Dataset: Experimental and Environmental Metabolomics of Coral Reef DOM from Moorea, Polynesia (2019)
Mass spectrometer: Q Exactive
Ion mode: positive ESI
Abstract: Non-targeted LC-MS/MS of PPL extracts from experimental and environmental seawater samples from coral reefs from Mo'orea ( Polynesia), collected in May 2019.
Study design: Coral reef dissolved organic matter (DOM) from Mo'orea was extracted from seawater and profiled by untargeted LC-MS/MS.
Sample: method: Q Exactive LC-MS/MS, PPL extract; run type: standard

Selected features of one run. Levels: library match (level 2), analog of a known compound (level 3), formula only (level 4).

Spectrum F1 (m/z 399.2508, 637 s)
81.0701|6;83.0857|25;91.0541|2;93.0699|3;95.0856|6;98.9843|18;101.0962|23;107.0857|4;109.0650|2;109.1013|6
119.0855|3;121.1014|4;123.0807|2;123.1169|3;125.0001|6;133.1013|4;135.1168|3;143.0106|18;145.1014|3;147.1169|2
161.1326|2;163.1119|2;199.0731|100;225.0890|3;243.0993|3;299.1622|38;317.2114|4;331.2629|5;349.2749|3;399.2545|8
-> Main product ions: 299.1622 C12H28O6P+, 199.0731 C6H16O5P+, 83.0857 C6H11+. Level 3: C18H39O7P | [M+H]+ | Tri(butoxyethyl)phosphate or isomer | CCCCOCCOP(=O)(OCCOCCCC)OCCOCCCC. Compound class: Organic acids and derivatives / Organic phosphoric acids and derivatives.

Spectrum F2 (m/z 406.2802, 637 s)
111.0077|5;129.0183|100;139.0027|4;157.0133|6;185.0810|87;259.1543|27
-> Peaks explained: 259.1543 C13H23O5+, 185.0810 C9H13O4+, 157.0133 C6H5O5+, 129.0183 C5H5O4+, 111.0077 C5H3O3+. C20H40NO7+; most likely C20H36O7 as [M+NH4]+. No structure assigned. Likely class: Carboxylic acids and derivatives.
Structure candidates for C20H36O7 [M+NH4]+, most likely first: CCCCCCOC(=O)C(O)(CC(=O)OCCCC)CC(=O)OCCCC, p=0.28 | CCCCCCOC(=O)CC(O)(CC(=O)OCCCC)C(=O)OCCCC (in silico), p=0.15 | tributyl 2-ethoxypropane-1,2,3-tricarboxylate, CCCCOC(=O)CC(CC(=O)OCCCC)(OCC)C(=O)OCCCC, p=0.04 | none of these, p=0.53

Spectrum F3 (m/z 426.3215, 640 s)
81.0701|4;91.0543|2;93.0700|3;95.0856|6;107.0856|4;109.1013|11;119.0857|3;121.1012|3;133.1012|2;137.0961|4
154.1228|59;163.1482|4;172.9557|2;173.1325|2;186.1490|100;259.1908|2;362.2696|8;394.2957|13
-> Composition C24H44NO5+; not identified further.

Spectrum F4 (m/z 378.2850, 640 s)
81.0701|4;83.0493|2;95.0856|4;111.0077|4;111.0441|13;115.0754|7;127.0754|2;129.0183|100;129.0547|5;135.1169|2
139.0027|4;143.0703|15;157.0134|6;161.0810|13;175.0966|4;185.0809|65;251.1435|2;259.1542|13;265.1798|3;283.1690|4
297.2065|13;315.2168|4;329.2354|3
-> Fragment formulas: 185.0809 C9H13O4+, 129.0183 C5H5O4+. C19H40NO6+; most likely C19H36O6 as [M+NH4]+. No structure assigned.

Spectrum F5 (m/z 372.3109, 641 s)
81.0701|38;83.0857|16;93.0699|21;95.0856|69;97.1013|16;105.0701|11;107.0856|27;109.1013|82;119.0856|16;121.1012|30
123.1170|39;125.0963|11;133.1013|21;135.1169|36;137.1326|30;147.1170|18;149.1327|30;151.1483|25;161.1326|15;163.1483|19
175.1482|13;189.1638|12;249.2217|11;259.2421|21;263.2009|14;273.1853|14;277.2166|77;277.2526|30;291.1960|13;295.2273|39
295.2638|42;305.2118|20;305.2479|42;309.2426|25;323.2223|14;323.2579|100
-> Composition C21H42NO4+; not identified further.

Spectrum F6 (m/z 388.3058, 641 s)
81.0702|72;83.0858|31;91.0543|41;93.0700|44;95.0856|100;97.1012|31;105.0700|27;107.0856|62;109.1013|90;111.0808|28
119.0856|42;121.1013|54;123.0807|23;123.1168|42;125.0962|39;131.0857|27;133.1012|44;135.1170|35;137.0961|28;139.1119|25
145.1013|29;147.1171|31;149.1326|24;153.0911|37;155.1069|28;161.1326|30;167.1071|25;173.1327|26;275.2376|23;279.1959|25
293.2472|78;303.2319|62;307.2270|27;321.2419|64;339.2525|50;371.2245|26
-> C21H42NO5+; most likely C21H38O5 as [M+NH4]+. No structure assigned.

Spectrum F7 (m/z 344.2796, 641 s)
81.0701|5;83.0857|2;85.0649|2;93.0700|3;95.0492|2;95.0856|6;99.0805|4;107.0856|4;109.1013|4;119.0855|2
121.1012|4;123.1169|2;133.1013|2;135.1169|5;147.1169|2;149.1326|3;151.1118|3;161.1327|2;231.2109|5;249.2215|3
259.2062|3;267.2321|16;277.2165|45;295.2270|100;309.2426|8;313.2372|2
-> Composition C19H38NO4+; not identified further. Likely class: Fatty Acyls.

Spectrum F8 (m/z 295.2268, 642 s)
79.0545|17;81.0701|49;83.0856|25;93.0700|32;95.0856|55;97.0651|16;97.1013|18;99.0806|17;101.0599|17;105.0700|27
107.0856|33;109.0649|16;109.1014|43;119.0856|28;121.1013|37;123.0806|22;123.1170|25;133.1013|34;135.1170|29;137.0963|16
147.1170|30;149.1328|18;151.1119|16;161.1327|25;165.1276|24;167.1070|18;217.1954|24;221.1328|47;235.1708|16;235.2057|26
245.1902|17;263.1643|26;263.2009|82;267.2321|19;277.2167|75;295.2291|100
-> No annotation.

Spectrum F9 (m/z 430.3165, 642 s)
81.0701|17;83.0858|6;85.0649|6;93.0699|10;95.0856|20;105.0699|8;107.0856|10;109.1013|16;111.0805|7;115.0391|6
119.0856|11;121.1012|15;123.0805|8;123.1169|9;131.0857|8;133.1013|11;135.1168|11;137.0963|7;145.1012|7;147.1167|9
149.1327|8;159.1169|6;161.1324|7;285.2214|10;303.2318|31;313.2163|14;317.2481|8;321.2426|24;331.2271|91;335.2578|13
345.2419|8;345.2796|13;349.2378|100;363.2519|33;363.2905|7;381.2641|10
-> C23H44NO6+; most likely C23H40O6 as [M+NH4]+. No structure assigned.

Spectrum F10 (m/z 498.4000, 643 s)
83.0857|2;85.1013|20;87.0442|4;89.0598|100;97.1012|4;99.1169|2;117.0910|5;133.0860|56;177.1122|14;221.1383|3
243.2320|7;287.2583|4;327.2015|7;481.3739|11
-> Main product ions: 481.3739 C25H53O8+, 327.2015 C14H31O8+, 177.1122 C8H17O4+, 133.0860 C6H13O3+, 89.0598 C4H9O2+, 85.1013 C6H13+. C25H56NO8+; most likely C25H52O8 as [M+NH4]+. No structure assigned. Likely class: Organooxygen compounds.
Structure candidates for C25H52O8 [M+NH4]+, most likely first: CCCCCCCCCCCOCCOCCOCCOCCOCCOCCOCCO, p=0.55 | none of these, p=0.45

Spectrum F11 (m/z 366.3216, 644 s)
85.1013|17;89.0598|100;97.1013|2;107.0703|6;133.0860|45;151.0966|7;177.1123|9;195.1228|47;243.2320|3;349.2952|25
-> C19H44NO5+; most likely C19H40O5 as [M+NH4]+. No structure assigned. Likely class: Organooxygen compounds.
Structure candidates for C19H40O5 [M+NH4]+, most likely first: 2-[2-[2-(2-undecoxyethoxy)ethoxy]ethoxy]ethanol, CCCCCCCCCCCOCCOCCOCCOCCO, p=0.49 | none of these, p=0.51

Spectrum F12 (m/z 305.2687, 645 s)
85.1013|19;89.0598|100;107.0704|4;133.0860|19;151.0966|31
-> Composition C17H37O4+; not identified further. Likely class: Organooxygen compounds.

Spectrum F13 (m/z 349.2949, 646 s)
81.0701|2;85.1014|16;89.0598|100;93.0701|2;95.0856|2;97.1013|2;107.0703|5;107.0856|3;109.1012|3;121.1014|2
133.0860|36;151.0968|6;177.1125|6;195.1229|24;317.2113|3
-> Peaks explained: 195.1229 C8H19O5+, 151.0968 C6H15O4+, 107.0703 C4H11O3+, 85.1014 C6H13+. C19H41O5+; most likely C19H40O5 as [M+H]+. No structure assigned. Likely class: Organooxygen compounds.
Structure candidates for C19H40O5 [M+H]+, most likely first: 2-[2-[2-(2-undecoxyethoxy)ethoxy]ethoxy]ethanol, CCCCCCCCCCCOCCOCCOCCOCCO, p=0.30 | 2-[2-[2-[2-(3-methyldecoxy)ethoxy]ethoxy]ethoxy]ethanol, CCCCCCCC(C)CCOCCOCCOCCOCCO, p=0.06 | 2-[2-[2-[2-(2-methyldecoxy)ethoxy]ethoxy]ethoxy]ethanol, CCCCCCCCC(C)COCCOCCOCCOCCO, p=0.05 | 2-[2-[2-[2-(9-methyldecoxy)ethoxy]ethoxy]ethoxy]ethanol, CC(C)CCCCCCCCOCCOCCOCCOCCO, p=0.04 | 2-[2-[2-[2-(4-methyldecoxy)ethoxy]ethoxy]ethoxy]ethanol, CCCCCCC(C)CCCOCCOCCOCCOCCO, p=0.03 | none of these, p=0.52

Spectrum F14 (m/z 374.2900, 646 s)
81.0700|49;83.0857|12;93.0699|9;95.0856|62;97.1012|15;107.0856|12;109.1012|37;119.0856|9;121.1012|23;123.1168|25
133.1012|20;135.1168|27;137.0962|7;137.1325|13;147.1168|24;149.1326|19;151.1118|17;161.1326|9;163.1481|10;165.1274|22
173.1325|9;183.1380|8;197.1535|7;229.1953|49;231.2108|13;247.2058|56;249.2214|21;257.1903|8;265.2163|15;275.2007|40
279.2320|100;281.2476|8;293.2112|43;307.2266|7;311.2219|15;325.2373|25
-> C20H40NO5+; most likely C20H36O5 as [M+NH4]+. No structure assigned.

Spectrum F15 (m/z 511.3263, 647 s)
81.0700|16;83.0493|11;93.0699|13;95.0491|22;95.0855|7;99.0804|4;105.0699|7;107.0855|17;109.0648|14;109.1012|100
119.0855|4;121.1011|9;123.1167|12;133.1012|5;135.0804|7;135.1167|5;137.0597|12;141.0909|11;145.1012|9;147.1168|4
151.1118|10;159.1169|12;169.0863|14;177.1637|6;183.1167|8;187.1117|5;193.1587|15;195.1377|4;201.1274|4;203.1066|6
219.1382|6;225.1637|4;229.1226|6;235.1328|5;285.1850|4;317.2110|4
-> Assigned ions: 193.1587 C13H21O+, 169.0863 C9H13O3+, 109.1012 C8H13+, 107.0855 C8H11+, 95.0491 C6H7O+, 81.0700 C6H9+. C28H47O8+; most likely C28H46O8 as [M+H]+. No structure assigned.

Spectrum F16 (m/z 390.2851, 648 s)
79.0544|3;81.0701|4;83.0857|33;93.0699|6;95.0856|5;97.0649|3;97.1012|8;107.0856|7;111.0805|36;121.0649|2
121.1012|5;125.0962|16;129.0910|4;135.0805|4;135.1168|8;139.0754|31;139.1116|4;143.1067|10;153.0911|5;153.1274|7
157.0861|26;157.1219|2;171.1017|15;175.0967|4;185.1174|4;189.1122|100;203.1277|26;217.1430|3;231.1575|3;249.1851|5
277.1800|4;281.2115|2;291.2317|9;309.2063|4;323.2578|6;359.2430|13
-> Composition C20H40NO6+; not identified further.

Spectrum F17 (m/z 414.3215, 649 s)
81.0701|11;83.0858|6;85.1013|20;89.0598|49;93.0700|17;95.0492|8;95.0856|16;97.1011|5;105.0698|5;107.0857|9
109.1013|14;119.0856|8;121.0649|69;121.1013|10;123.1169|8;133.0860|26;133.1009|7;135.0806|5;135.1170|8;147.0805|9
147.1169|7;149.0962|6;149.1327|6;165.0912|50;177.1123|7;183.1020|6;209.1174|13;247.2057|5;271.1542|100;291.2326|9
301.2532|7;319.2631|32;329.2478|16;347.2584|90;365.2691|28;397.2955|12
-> Composition C23H44NO5+; not identified further.

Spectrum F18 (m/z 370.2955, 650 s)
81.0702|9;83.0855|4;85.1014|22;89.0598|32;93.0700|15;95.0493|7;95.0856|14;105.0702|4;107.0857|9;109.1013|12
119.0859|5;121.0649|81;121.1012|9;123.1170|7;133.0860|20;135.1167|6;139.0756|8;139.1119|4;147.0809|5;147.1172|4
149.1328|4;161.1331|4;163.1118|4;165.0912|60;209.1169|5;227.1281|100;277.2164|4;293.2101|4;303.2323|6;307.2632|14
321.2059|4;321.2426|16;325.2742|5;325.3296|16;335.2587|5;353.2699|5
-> C21H40NO4+; most likely C21H36O4 as [M+NH4]+. No structure assigned. Likely class: Phenol ethers.
Structure candidates for C21H36O4 [M+NH4]+, most likely first: CCCCCCC(C)(C)c1ccc(OCCOCCOCCO)cc1, p=0.29 | none of these, p=0.71
